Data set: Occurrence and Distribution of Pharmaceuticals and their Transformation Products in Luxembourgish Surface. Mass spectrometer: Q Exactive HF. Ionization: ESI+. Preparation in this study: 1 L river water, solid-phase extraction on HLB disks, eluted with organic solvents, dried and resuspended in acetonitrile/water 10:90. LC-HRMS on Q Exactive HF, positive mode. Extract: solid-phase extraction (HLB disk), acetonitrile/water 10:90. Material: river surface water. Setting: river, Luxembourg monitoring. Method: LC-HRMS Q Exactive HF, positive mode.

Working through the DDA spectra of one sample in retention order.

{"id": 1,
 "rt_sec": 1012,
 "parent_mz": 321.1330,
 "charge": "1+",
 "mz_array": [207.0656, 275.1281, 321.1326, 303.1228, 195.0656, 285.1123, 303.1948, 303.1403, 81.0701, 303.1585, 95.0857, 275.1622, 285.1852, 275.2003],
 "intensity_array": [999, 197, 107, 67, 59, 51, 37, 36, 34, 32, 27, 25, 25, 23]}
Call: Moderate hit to mycophenolic acid, COc1c(C)c2c(c(O)c1CC=C(C)CCC(=O)O)C(=O)OC2; C17H20O6 as [M+H]+. The formula is firmer than the structure.
Peak formulas, by exact mass: 195.0656 C10H11O4+; 207.0656 C11H11O4+; 275.1281 C16H19O4+; 285.1123 C17H17O4+; 303.1228 C17H19O5+; 321.1326 precursor

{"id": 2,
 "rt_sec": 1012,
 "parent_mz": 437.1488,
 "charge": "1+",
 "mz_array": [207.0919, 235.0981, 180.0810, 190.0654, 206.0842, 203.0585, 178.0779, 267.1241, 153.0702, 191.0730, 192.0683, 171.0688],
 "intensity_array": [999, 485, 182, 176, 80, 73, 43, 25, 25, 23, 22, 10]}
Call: [M+H]+, C22H21ClN6O2, CCCCc1nc(Cl)c(C(=O)O)n1Cc1ccc(-c2ccccc2-c2nn[nH]n2)cc1, Losartan carboxylic acid [level 2].
Peak formulas, by exact mass: 153.0702 C12H9+; 171.0688 C8H12ClN2+; 180.0810 C13H10N+; 190.0654 C14H8N+; 203.0585 C8H12ClN2O2+; 207.0919 C14H11N2+; 235.0981 C14H11N4+

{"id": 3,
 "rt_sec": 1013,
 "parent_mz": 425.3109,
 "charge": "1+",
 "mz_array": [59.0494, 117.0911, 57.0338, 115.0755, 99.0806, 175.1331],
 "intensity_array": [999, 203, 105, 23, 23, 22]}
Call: [M+H]+, C21H44O8, CC(O)COC(C)COC(C)COC(C)COC(C)COC(C)COC(C)CO, PPG (7) [level 2].
Peak formulas, by exact mass: 57.0338 C3H5O+; 59.0494 C3H7O+; 99.0806 C6H11O+; 115.0755 C6H11O2+; 117.0911 C6H13O2+; 175.1331 C9H19O3+

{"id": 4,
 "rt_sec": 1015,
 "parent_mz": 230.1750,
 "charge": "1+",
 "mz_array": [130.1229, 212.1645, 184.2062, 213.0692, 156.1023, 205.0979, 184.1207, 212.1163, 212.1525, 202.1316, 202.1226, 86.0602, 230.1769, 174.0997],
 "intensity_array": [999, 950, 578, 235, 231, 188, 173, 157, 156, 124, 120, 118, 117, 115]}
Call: Ion C12H24NO3+, likely [M+H]+ of C12H23NO3; structure open.
Peak formulas, by exact mass: 86.0602 C4H8NO+; 130.1229 C7H16NO+; 156.1023 C8H14NO2+; 212.1645 C12H22NO2+; 230.1769 precursor
Ranked candidates for C12H23NO3 [M+H]+: Icaridin, CCC(C)OC(=O)N1CCCCC1CCO (0.35); not listed (0.65)

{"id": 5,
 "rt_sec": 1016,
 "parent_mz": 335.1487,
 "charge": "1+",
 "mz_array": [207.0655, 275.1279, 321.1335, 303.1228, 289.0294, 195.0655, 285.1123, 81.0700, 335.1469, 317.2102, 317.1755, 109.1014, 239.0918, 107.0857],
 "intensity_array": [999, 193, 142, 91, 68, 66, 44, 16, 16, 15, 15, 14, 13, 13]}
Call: Level 3: C18H22O6 | [M+H]+ | COC(=O)CCC(C)=CCc1c(O)c2c(c(C)c1OC)COC2=O or isomer.
Peak formulas, by exact mass: 195.0655 C10H11O4+; 207.0655 C11H11O4+; 275.1279 C16H19O4+; 285.1123 C17H17O4+; 303.1228 C17H19O5+; 321.1335 C17H21O6+; 335.1469 precursor

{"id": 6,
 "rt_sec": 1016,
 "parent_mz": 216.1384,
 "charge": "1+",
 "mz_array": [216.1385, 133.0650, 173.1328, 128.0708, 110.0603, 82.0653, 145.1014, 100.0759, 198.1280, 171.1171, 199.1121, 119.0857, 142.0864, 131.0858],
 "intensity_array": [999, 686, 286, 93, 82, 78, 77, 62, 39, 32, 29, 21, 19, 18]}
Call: Ion C14H18NO+, likely [M+H]+ of C14H17NO; structure open.
Peak formulas, by exact mass: 82.0653 C5H8N+; 100.0759 C5H10NO+; 110.0603 C6H8NO+; 133.0650 C9H9O+; 145.1014 C11H13+; 171.1171 C13H15+; 173.1328 C13H17+; 198.1280 C14H16N+; 199.1121 C14H15O+; 216.1385 precursor

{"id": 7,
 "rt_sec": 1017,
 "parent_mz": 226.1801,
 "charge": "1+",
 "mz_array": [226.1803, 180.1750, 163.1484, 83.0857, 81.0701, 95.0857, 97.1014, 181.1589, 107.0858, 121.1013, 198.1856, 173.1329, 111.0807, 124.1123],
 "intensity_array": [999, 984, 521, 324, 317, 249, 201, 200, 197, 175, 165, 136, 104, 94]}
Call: Composition C13H24NO2+; not identified further.
Peak formulas, by exact mass: 81.0701 C6H9+; 83.0857 C6H11+; 95.0857 C7H11+; 97.1014 C7H13+; 107.0858 C8H11+; 111.0807 C7H11O+; 121.1013 C9H13+; 124.1123 C8H14N+; 163.1484 C12H19+; 173.1329 C13H17+; 180.1750 C12H22N+; 181.1589 C12H21O+; 198.1856 C12H24NO+; 226.1803 precursor

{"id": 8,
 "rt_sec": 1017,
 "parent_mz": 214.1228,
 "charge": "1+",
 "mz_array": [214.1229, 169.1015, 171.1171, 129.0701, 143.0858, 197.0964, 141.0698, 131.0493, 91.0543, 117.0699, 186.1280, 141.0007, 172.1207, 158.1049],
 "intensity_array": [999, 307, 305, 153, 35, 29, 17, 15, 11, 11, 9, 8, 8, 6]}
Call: Composition C14H16NO+; not identified further.
Peak formulas, by exact mass: 129.0701 C10H9+; 131.0493 C9H7O+; 141.0698 C11H9+; 143.0858 C11H11+; 169.1015 C13H13+; 171.1171 C13H15+; 197.0964 C14H13O+; 214.1229 precursor

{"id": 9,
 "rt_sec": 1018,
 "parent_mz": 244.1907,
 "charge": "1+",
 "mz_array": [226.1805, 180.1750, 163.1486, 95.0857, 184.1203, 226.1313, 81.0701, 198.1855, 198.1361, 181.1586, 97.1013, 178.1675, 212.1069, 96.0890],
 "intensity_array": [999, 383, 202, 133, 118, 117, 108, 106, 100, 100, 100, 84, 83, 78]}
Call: Ion C13H26NO3+, likely [M+H]+ of C13H25NO3; structure open.
Peak formulas, by exact mass: 81.0701 C6H9+; 95.0857 C7H11+; 97.1013 C7H13+; 163.1486 C12H19+; 180.1750 C12H22N+; 181.1586 C12H21O+; 198.1855 C12H24NO+; 226.1805 C13H24NO2+
Ranked candidates for C13H25NO3 [M+H]+: 13-amino-13-oxotridecanoic acid, NC(=O)CCCCCCCCCCCC(=O)O (in silico) (0.21); not listed (0.79)

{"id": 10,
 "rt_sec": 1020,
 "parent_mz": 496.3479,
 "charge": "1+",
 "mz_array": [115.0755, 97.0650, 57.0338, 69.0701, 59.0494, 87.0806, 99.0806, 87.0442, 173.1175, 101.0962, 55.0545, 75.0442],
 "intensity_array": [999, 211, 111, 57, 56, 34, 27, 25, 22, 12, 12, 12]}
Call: Ion formula probably C24H50NO9+.
Peak formulas, by exact mass: 57.0338 C3H5O+; 59.0494 C3H7O+; 69.0701 C5H9+; 97.0650 C6H9O+; 115.0755 C6H11O2+
Ranked candidates for C24H46O9 [M+NH4]+: CC(COCC1CO1)OCC(C)OCC(C)OCC(C)OCC(C)OCC(C)OCC1CO1 (0.34); not listed (0.66)

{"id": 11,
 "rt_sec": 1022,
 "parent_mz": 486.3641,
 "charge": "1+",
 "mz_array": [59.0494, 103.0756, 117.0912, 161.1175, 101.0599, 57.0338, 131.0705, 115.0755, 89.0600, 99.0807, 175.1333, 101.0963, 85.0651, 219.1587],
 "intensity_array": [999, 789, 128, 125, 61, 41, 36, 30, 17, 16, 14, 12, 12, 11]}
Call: Ion C23H52NO9+, likely [M+NH4]+ of C23H48O9; structure open. Likely class: Organooxygen compounds.
Peak formulas, by exact mass: 57.0338 C3H5O+; 59.0494 C3H7O+; 101.0599 C5H9O2+; 103.0756 C5H11O2+; 117.0912 C6H13O2+; 161.1175 C8H17O3+
Ranked candidates for C23H48O9 [M+NH4]+: CC(O)COC(C)COC(C)COC(C)COC(C)COC(C)COC(C)COCCO (in silico) (0.09); CC(CO)OCC(C)OCC(C)OCC(C)OCC(C)OCC(C)OCC(C)OCCO (in silico) (0.03); not listed (0.88)

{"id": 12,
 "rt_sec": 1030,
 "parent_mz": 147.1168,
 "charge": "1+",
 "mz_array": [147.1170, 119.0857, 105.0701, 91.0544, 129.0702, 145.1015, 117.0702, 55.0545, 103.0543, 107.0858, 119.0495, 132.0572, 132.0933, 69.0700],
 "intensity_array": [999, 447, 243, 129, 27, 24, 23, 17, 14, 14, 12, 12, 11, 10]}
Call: Composition C11H15+; not identified further.
Peak formulas, by exact mass: 91.0544 C7H7+; 105.0701 C8H9+; 117.0702 C9H9+; 119.0857 C9H11+; 147.1170 precursor
